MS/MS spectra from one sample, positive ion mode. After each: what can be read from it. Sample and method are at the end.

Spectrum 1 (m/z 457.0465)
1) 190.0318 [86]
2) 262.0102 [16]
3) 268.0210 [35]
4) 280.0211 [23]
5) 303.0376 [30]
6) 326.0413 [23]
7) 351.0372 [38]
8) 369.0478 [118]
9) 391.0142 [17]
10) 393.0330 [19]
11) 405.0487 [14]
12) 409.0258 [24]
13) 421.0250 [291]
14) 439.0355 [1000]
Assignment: Formula C14H7F3N8O7 ([M+H]+), rings plus double bonds: 14. No structure assigned. Retention time: 187 s.
Peak formulas, by exact mass: 439.0355: C14H6F3N8O6+ (H2O lost)

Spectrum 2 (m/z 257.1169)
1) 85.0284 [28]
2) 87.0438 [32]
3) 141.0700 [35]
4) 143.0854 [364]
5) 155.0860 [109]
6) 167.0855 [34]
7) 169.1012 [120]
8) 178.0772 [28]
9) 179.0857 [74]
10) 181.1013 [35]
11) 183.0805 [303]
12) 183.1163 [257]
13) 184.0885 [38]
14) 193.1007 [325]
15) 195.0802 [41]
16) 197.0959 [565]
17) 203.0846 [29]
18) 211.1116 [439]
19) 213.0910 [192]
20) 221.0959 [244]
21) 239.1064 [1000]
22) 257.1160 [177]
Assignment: Ion formula C16H17O3+; adduct and structure open. Retention time: 182 s.
Peak formulas, by exact mass: 257.1160: C16H17O3+ (precursor) | 239.1064: C16H15O2+ (H2O lost) | 221.0959: C16H13O+ (2 H2O lost) | 213.0910: C14H13O2+ (C2H4O lost) | 211.1116: C15H15O+ (CH2O2 lost) | 197.0959: C14H13O+ (C2H4O2 lost) | 195.0802: C14H11O+ (C2H6O2 lost) | 193.1007: C15H13+ (CH2O2 + H2O lost) | 183.1163: C14H15+ (C2H2O3 lost) | 183.0805: C13H11O+ (C3H6O2 lost) | 179.0857: C14H11+ (C2H6O3 lost) | 169.1012: C13H13+ (C3H4O3 lost) | 155.0860: C12H11+ | 143.0854: C11H11+

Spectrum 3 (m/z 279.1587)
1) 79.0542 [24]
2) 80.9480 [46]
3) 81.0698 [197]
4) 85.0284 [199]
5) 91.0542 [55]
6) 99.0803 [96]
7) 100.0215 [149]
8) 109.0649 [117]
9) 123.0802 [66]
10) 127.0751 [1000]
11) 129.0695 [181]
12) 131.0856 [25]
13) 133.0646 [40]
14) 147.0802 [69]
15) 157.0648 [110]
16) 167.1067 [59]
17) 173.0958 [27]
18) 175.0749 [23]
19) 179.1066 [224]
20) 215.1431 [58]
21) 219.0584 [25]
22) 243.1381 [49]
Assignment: Likely formula C16H22O4 ([M+H]+, ion C16H23O4+). Retention time: 189 s.
Peak formulas, by exact mass: 243.1381: C16H19O2+ (2 H2O lost) | 215.1431: C15H19O+ (CH2O2 + H2O lost) | 179.1066: C11H15O2+ | 167.1067: C10H15O2+ | 147.0802: C10H11O+ | 129.0695: C10H9+ | 127.0751: C7H11O2+ | 123.0802: C8H11O+ | 109.0649: C7H9O+ | 99.0803: C6H11O+ | 91.0542: C7H7+ | 85.0284: C4H5O2+ | 81.0698: C6H9+

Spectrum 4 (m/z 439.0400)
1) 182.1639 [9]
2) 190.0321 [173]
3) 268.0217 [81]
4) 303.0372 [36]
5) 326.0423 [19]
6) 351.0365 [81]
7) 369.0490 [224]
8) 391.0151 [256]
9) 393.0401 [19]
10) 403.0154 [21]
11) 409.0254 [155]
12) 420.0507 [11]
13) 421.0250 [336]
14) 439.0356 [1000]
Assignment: Not annotated. Retention time: 194 s.

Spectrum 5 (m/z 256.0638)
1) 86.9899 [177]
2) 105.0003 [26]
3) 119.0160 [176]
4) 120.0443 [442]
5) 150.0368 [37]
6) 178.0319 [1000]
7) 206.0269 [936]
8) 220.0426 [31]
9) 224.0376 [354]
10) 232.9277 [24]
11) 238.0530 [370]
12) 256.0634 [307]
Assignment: Likely formula C11H13NO4S ([M+H]+, ion C11H14NO4S+). Retention time: 177 s.
Peak formulas, by exact mass: 256.0634: C11H14NO4S+ (precursor) | 238.0530: C11H12NO3S+ (H2O lost) | 224.0376: C10H10NO3S+ (CH4O lost) | 206.0269: C10H8NO2S+ (CH6O2 lost) | 178.0319: C9H8NOS+ (C2H6O3 lost) | 120.0443: C7H6NO+ | 119.0160: C4H7O2S+ | 86.9899: C3H3OS+

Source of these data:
Organism or sample type: Pseudomonas
MS platform: Q Exactive
Fraction: 11
Dataset: Fractions Pseudomonas
Tags: Bioactivity guided fractionation
